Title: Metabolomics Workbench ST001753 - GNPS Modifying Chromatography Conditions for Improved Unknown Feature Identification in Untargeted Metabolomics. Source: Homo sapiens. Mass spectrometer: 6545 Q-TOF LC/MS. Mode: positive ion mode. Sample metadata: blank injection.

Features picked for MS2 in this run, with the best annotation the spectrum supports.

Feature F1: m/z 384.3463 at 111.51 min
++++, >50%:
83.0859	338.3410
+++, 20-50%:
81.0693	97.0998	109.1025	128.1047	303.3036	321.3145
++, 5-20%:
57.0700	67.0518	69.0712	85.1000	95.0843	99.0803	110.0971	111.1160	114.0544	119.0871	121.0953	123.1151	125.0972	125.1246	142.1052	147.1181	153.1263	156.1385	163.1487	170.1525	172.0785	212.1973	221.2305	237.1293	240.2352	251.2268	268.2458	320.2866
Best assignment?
C23H46NO3+; most likely C23H45NO3 as [M+H]+. No structure assigned.
Possible structures for C23H45NO3 [M+H]+ (probability): 23-amino-23-oxotricosanoic acid, NC(=O)CCCCCCCCCCCCCCCCCCCCCC(=O)O, p=15%; other, p=85%
Fragment ions: 338.3410 = C22H44NO+ loss of CH2O2; 321.3145 = C22H41O+ loss of CH5NO2; 303.3036 = C22H39+ loss of CH7NO3; 163.1487 = C12H19+; 156.1385 = C9H18NO+; 125.0972 = C8H13O+; 114.0544 = C5H8NO2+; 111.1160 = C8H15+; 110.0971 = C7H12N+; 99.0803 = C6H11O+; 83.0859 = C6H11+; 81.0693 = C6H9+; 57.0700 = C4H9+

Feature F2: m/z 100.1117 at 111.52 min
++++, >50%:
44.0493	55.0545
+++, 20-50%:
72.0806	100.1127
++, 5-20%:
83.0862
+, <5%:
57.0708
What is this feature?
C6H14N+; most likely C6H13N as [M+H]+. No structure assigned.
Fragment ions: 100.1127 = C6H14N+ precursor; 83.0862 = C6H11+ loss of NH3; 72.0806 = C4H10N+ loss of C2H4; 57.0708 = C4H9+ loss of C2H5N; 55.0545 = C4H7+ loss of C2H7N; 44.0493 = C2H6N+ loss of C4H8

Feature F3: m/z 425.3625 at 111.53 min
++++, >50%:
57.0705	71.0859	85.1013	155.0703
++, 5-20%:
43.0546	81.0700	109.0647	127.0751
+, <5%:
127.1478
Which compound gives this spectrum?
[M+H]+ of DINCH (C26H48O4); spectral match. CC(C)CCCCCCOC(=O)C1CCCCC1C(=O)OCCCCCCC(C)C Isomers are not excluded.
Fragment ions: 155.0703 = C8H11O3+; 127.1478 = C9H19+ (piece *CCCCCCC(C)C); 127.0751 = C7H11O2+; 109.0647 = C7H9O+; 85.1013 = C6H13+ (piece *CCCC(C)C); 81.0700 = C6H9+; 71.0859 = C5H11+ (piece *CCC(C)C); 57.0705 = C4H9+ (piece *CC(C)C)

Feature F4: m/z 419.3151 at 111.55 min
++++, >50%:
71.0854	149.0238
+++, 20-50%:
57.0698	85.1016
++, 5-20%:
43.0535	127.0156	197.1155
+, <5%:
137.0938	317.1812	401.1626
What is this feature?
Level 2: Bis(3,5,5-trimethylhexyl) phthalate | C26H42O4 | [M+H]+ | CC(CCOC(=O)c1ccccc1C(=O)OCCC(C)CC(C)(C)C)CC(C)(C)C No standard was run, so an isomer is possible.
Fragment ions: 149.0238 = C8H5O3+; 85.1016 = C6H13+; 71.0854 = C5H11+; 57.0698 = C4H9+; 43.0535 = C3H7+

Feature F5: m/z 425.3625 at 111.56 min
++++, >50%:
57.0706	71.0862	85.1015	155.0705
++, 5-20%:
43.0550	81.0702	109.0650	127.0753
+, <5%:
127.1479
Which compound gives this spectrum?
[M+H]+ of DINCH (C26H48O4); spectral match. CC(C)CCCCCCOC(=O)C1CCCCC1C(=O)OCCCCCCC(C)C Isomers are not excluded.
Fragment ions: 155.0705 = C8H11O3+; 127.1479 = C9H19+ (piece *CCCCCCC(C)C); 127.0753 = C7H11O2+; 109.0650 = C7H9O+; 85.1015 = C6H13+ (piece *CCCC(C)C); 81.0702 = C6H9+; 71.0862 = C5H11+ (piece *CCC(C)C); 57.0706 = C4H9+ (piece *CC(C)C)

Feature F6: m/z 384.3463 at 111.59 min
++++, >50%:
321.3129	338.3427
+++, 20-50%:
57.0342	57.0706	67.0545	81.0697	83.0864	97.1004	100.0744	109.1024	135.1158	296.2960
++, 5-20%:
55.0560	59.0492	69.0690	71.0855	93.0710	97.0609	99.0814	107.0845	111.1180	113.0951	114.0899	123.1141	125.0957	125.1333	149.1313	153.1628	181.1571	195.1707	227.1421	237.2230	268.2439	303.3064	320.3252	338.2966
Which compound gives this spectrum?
C23H46NO3+; most likely C23H45NO3 as [M+H]+. No structure assigned.
Fragment ions: 338.3427 = C22H44NO+ loss of CH2O2; 303.3064 = C22H39+ loss of CH7NO3; 296.2960 = C19H38NO+ loss of C4H8O2; 237.2230 = C16H29O+ loss of C7H17NO2; 153.1628 = C11H21+; 125.1333 = C9H17+; 125.0957 = C8H13O+; 113.0951 = C7H13O+; 111.1180 = C8H15+; 109.1024 = C8H13+; 107.0845 = C8H11+; 99.0814 = C6H11O+; 97.1004 = C7H13+; 93.0710 = C7H9+; 83.0864 = C6H11+; 81.0697 = C6H9+; 71.0855 = C5H11+; 69.0690 = C5H9+; 67.0545 = C5H7+; 59.0492 = C3H7O+; 57.0706 = C4H9+; 57.0342 = C3H5O+

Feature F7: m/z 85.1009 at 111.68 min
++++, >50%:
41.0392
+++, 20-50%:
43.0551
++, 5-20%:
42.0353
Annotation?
Ion formula C6H13+; adduct and structure open.
Possible structures for C6H12 [M+H]+ (probability): 4-Methyl-1-pentene, C=CCC(C)C, p=15%; other, p=85%
Fragment ions: 43.0551 = C3H7+ loss of C3H6; 41.0392 = C3H5+ loss of C3H8

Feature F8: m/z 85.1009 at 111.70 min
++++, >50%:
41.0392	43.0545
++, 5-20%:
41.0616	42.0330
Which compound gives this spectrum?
Ion formula C6H13+; adduct and structure open.
Fragment ions: 43.0545 = C3H7+ loss of C3H6; 41.0392 = C3H5+ loss of C3H8
